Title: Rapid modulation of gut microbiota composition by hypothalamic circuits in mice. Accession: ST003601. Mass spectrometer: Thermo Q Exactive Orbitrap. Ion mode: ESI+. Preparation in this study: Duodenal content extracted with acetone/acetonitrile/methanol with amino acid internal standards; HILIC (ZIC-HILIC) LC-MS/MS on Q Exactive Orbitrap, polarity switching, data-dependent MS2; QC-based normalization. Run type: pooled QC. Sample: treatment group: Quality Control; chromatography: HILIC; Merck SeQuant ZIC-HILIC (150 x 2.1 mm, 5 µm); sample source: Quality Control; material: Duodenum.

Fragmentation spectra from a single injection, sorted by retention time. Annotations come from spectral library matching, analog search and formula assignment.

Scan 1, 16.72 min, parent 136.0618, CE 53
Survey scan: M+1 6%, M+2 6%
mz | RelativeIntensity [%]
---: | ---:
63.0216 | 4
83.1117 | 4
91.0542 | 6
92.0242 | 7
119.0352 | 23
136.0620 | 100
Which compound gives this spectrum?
Ion formula C5H6N5+; adduct and structure open. Estimated probability 1.00.
Peak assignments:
- 92.0242 = C4H2N3+
- 119.0352 = C5H3N4+
- 136.0620 = C5H6N5+ (precursor)

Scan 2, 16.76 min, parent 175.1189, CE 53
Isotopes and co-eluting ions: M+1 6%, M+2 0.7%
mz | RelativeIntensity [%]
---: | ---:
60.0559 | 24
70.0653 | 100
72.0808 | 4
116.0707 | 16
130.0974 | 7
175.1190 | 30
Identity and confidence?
[M+H]+ of Arginine (C6H14N4O2); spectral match. NC(N)=NCCCC(N)C(=O)O.
Peak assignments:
- 70.0653 = C4H8N+
- 72.0808 = C4H10N+
- 116.0707 = C5H10NO2+ from *CCCC(N)C(=O)O
- 130.0974 = C5H12N3O+
- 175.1190 = C6H15N4O2+ (precursor)

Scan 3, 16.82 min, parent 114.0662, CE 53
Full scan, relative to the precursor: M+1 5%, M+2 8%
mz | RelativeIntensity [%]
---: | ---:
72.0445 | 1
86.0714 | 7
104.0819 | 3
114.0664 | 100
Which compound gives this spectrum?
Ion formula C4H8N3O+; adduct and structure open. May be an in-source fragment. Estimated probability 1.00.
Peak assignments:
- 72.0445 = C3H6NO+
- 86.0714 = C3H8N3+
- 114.0664 = C4H8N3O+ (precursor)

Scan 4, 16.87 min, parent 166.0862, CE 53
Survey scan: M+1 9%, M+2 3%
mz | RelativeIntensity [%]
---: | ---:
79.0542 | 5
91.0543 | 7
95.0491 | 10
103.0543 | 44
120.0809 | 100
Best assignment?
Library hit: Phenylalanine; C9H11NO2; [M+H]+; NC(Cc1ccccc1)C(=O)O. No standard was run, so an isomer is possible.
Peak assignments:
- 79.0542 = C6H7+ from *c1ccccc1
- 91.0543 = C7H7+ benzyl/tropylium
- 95.0491 = C6H7O+
- 103.0543 = C8H7+
- 120.0809 = C8H10N+ phenylalanine immonium

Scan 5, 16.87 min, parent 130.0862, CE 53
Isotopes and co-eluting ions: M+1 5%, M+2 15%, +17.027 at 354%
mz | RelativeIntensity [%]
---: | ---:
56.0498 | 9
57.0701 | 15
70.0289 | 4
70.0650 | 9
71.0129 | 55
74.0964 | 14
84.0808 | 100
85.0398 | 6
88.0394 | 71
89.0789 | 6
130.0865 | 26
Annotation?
Ion formula C6H12NO2+; adduct and structure open. Likely class: Carboxylic acids and derivatives. Estimated probability 1.00.
Peak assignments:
- 56.0498 = C3H6N+
- 57.0701 = C4H9+
- 70.0289 = C3H4NO+
- 70.0650 = C4H8N+
- 71.0129 = C3H3O2+
- 74.0964 = C4H12N+
- 84.0808 = C5H10N+
- 88.0394 = C3H6NO2+
- 130.0865 = C6H12NO2+ (precursor)

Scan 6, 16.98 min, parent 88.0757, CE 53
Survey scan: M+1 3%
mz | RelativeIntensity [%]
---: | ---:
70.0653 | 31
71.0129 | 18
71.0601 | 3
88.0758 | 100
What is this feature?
Ion C4H10NO+, likely [M+H]+ of C4H9NO; structure open. Estimated probability 0.96.
Peak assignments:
- 70.0653 = C4H8N+
- 88.0758 = C4H10NO+ (precursor)
Chance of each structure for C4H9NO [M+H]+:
- 2-(1-Aziridinyl)ethanol, OCCN1CC1: 32%
- pyrrolidin-3-ol, OC1CCNC1: 6%
- 3-aminobutan-2-one, CC(=O)C(C)N: 5%
- something else: 57%

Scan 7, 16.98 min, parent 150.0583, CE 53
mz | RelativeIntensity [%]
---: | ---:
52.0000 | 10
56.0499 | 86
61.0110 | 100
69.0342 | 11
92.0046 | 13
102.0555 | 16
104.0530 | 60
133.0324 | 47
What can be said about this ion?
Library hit: Methionine; C5H11NO2S; [M+H]+; C(=O)(O)C(N)CCSC.
Peak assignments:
- 56.0499 = C3H6N+
- 61.0110 = C2H5S+
- 102.0555 = C4H8NO2+
- 104.0530 = C4H10NS+
- 133.0324 = C5H9O2S+

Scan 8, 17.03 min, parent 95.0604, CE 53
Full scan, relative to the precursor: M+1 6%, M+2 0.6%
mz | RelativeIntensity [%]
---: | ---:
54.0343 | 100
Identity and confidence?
Ion formula C5H7N2+; adduct and structure open. Estimated probability 1.00.
Peak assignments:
- 54.0343 = C3H4N+

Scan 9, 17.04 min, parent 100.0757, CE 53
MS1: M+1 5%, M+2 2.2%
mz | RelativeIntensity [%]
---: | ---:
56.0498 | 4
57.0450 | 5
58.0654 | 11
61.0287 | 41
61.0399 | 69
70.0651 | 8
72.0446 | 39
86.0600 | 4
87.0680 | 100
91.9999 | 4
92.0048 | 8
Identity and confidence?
Ion formula C5H10NO+; adduct and structure open. Estimated probability 0.90.
Peak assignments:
- 56.0498 = C3H6N+
- 58.0654 = C3H8N+
- 70.0651 = C4H8N+
- 72.0446 = C3H6NO+
- 86.0600 = C4H8NO+

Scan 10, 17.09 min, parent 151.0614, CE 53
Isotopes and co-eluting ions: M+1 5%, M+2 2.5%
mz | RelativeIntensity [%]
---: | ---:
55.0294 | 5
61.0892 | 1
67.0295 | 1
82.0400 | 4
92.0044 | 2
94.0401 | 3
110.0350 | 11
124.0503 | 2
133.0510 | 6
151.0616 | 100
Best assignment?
Ion formula C6H7N4O+; adduct and structure open. Estimated probability 1.00.
Peak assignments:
- 55.0294 = C2H3N2+
- 67.0295 = C3H3N2+
- 82.0400 = C3H4N3+
- 94.0401 = C4H4N3+
- 110.0350 = C4H4N3O+
- 124.0503 = C5H6N3O+
- 133.0510 = C6H5N4+
- 151.0616 = C6H7N4O+ (precursor)

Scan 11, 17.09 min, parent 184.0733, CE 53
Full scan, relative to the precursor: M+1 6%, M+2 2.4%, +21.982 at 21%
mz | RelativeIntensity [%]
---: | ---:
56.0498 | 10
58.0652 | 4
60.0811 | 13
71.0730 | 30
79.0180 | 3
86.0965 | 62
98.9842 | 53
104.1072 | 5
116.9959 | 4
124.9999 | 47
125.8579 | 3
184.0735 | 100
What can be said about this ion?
Ion formula C5H15NO4P+; adduct and structure open. Estimated probability 1.00.
Peak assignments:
- 56.0498 = C3H6N+
- 58.0652 = C3H8N+
- 60.0811 = C3H10N+
- 79.0180 = C5H3O+
- 86.0965 = C5H12N+
- 98.9842 = H4O4P+
- 104.1072 = C5H14NO+
- 124.9999 = C2H6O4P+
- 184.0735 = C5H15NO4P+ (precursor)

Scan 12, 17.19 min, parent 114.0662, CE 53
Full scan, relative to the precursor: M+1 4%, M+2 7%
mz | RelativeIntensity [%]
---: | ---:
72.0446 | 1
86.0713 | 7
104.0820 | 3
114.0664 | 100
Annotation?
Ion formula C4H8N3O+; adduct and structure open. May be an in-source fragment. Estimated probability 1.00.
Peak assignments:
- 72.0446 = C3H6NO+
- 86.0713 = C3H8N3+
- 114.0664 = C4H8N3O+ (precursor)

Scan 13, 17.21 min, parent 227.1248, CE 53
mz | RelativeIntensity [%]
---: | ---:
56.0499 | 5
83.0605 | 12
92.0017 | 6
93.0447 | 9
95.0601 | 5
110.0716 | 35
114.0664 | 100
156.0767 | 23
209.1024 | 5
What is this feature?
Ion formula C8H15N6O2+; adduct and structure open. Estimated probability 0.99.
Peak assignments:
- 56.0499 = C3H6N+
- 83.0605 = C4H7N2+
- 93.0447 = C5H5N2+
- 95.0601 = C5H7N2+
- 110.0716 = C5H8N3+
- 114.0664 = C4H8N3O+
- 156.0767 = C6H10N3O2+

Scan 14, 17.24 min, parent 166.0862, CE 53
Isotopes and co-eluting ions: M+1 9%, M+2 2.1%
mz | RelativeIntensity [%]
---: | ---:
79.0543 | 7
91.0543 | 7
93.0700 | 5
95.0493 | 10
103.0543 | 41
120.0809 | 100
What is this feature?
C9H11NO2, seen as [M+H]+. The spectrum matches Phenylalanine, NC(Cc1ccccc1)C(=O)O (MSI level 2). Isomers are not excluded.
Peak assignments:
- 79.0543 = C6H7+ from *c1ccccc1
- 91.0543 = C7H7+ benzyl/tropylium
- 93.0700 = C7H9+ from *Cc1ccccc1
- 95.0493 = C6H7O+
- 103.0543 = C8H7+
- 120.0809 = C8H10N+ phenylalanine immonium

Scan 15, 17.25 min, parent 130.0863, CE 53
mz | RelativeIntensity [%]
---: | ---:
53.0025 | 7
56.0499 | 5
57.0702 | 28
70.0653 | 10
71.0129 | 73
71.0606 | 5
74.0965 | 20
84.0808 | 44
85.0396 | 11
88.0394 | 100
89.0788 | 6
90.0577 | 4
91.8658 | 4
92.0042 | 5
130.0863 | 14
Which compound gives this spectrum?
Ion C6H12NO2+, likely [M+H]+ of C6H11NO2; structure open. Estimated probability 0.96.
Peak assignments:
- 53.0025 = C3HO+
- 56.0499 = C3H6N+
- 57.0702 = C4H9+
- 70.0653 = C4H8N+
- 71.0129 = C3H3O2+
- 74.0965 = C4H12N+
- 84.0808 = C5H10N+
- 88.0394 = C3H6NO2+
- 130.0863 = C6H12NO2+ (precursor)
Chance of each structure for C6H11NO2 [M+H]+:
- Pipecolic acid, O=C(O)C1CCCCN1: 33%
- 2-iminohexanoic acid, CCCCC(=N)C(=O)O: 4%
- something else: 63%

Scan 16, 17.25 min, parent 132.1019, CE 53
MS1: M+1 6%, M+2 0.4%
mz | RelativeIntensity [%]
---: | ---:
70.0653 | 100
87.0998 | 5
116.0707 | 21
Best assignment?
Ion C6H14NO2+, likely [M+H]+ of C6H13NO2; structure open. Estimated probability 0.98.
Peak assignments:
- 70.0653 = C4H8N+
- 116.0707 = C5H10NO2+
Chance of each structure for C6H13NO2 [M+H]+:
- Leucine, CC(C)CC(N)C(=O)O: 19%
- something else: 81%

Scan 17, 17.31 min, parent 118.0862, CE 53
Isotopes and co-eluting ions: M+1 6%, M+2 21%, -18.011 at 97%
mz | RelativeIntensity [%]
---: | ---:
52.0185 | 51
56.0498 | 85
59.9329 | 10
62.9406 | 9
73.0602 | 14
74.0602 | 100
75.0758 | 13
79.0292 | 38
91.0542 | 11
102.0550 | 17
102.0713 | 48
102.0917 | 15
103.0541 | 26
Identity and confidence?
Ion formula C5H12NO2+; adduct and structure open. Estimated probability 0.99.
Peak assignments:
- 52.0185 = C3H2N+
- 56.0498 = C3H6N+
- 74.0602 = C3H8NO+
- 102.0550 = C4H8NO2+

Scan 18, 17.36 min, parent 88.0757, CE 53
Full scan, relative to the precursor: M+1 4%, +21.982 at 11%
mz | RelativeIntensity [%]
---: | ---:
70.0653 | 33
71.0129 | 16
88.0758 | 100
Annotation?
Ion C4H10NO+, likely [M+H]+ of C4H9NO; structure open. Estimated probability 0.93.
Peak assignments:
- 70.0653 = C4H8N+
- 88.0758 = C4H10NO+ (precursor)
Chance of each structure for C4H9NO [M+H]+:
- 2-(1-Aziridinyl)ethanol, OCCN1CC1: 15%
- pyrrolidin-3-ol, OC1CCNC1: 6%
- Morpholine, C1COCCN1: 6%
- 3-aminobutan-2-one, CC(=O)C(C)N: 4%
- something else: 69%

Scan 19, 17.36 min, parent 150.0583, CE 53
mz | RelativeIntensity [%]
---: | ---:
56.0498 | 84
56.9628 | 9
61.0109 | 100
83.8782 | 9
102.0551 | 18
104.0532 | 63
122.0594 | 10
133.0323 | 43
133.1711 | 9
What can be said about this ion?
Level 2: Methionine | C5H11NO2S | [M+H]+ | CSCCC(N)C(=O)O.
Peak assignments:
- 56.0498 = C3H6N+
- 61.0109 = C2H5S+
- 102.0551 = C4H8NO2+
- 104.0532 = C4H10NS+
- 133.0323 = C5H9O2S+

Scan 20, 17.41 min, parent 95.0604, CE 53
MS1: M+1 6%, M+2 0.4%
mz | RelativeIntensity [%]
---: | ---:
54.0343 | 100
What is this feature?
Ion formula C5H7N2+; adduct and structure open. Estimated probability 1.00.
Peak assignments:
- 54.0343 = C3H4N+

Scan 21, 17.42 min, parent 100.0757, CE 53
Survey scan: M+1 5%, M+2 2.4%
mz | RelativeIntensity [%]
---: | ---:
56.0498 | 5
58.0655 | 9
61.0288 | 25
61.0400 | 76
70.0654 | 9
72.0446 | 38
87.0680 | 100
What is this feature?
Ion formula C5H10NO+; adduct and structure open. Estimated probability 0.90.
Peak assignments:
- 56.0498 = C3H6N+
- 58.0655 = C3H8N+
- 70.0654 = C4H8N+
- 72.0446 = C3H6NO+

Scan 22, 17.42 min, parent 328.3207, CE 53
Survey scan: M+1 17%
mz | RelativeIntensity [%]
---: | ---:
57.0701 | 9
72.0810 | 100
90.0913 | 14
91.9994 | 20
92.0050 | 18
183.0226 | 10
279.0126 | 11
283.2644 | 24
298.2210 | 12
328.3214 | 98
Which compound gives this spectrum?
Ion C20H42NO2+, likely [M+H]+ of C20H41NO2; structure open. Estimated probability 0.94.
Peak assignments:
- 57.0701 = C4H9+
- 72.0810 = C4H10N+
- 90.0913 = C4H12NO+
- 328.3214 = C20H42NO2+ (precursor)
Chance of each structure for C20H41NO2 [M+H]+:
- 2-(dimethylamino)ethyl hexadecanoate, CCCCCCCCCCCCCCCC(=O)OCCN(C)C: 16%
- 1-(dimethylamino)ethyl hexadecanoate, CCCCCCCCCCCCCCCC(=O)OC(C)N(C)C: 9%
- something else: 75%

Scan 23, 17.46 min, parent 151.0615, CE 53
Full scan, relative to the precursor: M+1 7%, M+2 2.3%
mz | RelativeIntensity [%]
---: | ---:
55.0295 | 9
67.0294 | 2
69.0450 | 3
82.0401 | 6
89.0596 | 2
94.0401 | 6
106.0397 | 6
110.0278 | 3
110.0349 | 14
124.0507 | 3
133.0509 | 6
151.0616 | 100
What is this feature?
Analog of Hypoxanthine (O=c1[nH]cnc2[nH]cnc12); mass difference +14.0157, +CH2. (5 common, 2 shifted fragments) Ion C6H7N4O+, neutral C6H6N4O. The scaffold is a hypothesis.
Peak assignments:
- 55.0295 = C2H3N2+
- 67.0294 = C3H3N2+
- 69.0450 = C3H5N2+
- 82.0401 = C3H4N3+
- 94.0401 = C4H4N3+
- 106.0397 = C5H4N3+
- 110.0349 = C4H4N3O+
- 124.0507 = C5H6N3O+
- 133.0509 = C6H5N4+
- 151.0616 = C6H7N4O+ (precursor)

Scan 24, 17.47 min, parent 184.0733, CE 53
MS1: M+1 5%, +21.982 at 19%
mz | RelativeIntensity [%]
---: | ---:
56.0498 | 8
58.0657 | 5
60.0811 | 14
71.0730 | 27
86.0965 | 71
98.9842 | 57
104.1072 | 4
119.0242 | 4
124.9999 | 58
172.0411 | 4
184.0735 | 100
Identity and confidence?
Ion formula C5H15NO4P+; adduct and structure open. Estimated probability 1.00.
Peak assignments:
- 56.0498 = C3H6N+
- 58.0657 = C3H8N+
- 60.0811 = C3H10N+
- 86.0965 = C5H12N+
- 98.9842 = H4O4P+
- 104.1072 = C5H14NO+
- 124.9999 = C2H6O4P+
- 184.0735 = C5H15NO4P+ (precursor)

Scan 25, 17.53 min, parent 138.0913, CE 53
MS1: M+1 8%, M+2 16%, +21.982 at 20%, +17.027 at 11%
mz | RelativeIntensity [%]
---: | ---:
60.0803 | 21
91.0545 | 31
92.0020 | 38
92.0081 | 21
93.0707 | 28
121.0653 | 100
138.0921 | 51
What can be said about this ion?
Ion formula C8H12NO+; adduct and structure open. Estimated probability 1.00.
Peak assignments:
- 91.0545 = C7H7+
- 93.0707 = C7H9+
- 121.0653 = C8H9O+
- 138.0921 = C8H12NO+ (precursor)

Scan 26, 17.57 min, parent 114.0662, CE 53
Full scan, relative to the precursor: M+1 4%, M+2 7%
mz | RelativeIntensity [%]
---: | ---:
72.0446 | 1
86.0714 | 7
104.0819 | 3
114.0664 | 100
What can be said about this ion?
Ion formula C4H8N3O+; adduct and structure open. May be an in-source fragment. Estimated probability 1.00.
Peak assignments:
- 72.0446 = C3H6NO+
- 86.0714 = C3H8N3+
- 114.0664 = C4H8N3O+ (precursor)

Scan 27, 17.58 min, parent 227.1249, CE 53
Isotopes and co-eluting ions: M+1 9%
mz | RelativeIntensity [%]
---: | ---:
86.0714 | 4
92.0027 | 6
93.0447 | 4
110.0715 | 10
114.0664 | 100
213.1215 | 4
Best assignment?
Ion formula C8H15N6O2+; adduct and structure open. Estimated probability 0.99.
Peak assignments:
- 86.0714 = C3H8N3+
- 93.0447 = C5H5N2+
- 110.0715 = C5H8N3+
- 114.0664 = C4H8N3O+

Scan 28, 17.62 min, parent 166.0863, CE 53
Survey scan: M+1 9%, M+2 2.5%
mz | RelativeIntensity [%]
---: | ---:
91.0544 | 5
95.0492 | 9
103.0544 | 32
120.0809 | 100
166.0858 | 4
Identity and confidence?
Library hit: Phenylalanine; C9H11NO2; [M+H]+; NC(Cc1ccccc1)C(=O)O. Regioisomers cannot be ruled out by MS2.
Peak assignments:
- 91.0544 = C7H7+ benzyl/tropylium
- 95.0492 = C6H7O+
- 103.0544 = C8H7+
- 120.0809 = C8H10N+ phenylalanine immonium
- 166.0858 = C9H12NO2+ (precursor)

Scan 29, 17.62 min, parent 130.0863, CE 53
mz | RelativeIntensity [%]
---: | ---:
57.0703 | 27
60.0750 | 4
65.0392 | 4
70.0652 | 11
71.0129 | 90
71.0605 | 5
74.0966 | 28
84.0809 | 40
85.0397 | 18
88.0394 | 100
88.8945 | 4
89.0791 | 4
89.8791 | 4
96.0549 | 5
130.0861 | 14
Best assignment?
Ion C6H12NO2+, likely [M+H]+ of C6H11NO2; structure open. Estimated probability 0.93.
Peak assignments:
- 57.0703 = C4H9+
- 65.0392 = C5H5+
- 70.0652 = C4H8N+
- 71.0129 = C3H3O2+
- 74.0966 = C4H12N+
- 84.0809 = C5H10N+
- 88.0394 = C3H6NO2+
- 130.0861 = C6H12NO2+ (precursor)
Chance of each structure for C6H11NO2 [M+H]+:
- CC(C)NC(=O)C=CO (in silico): 9%
- 3-propoxyprop-2-enamide, CCCOC=CC(N)=O: 3%
- 3-hydroxy-N-propylprop-2-enamide, CCCNC(=O)C=CO: 3%
- something else: 85%
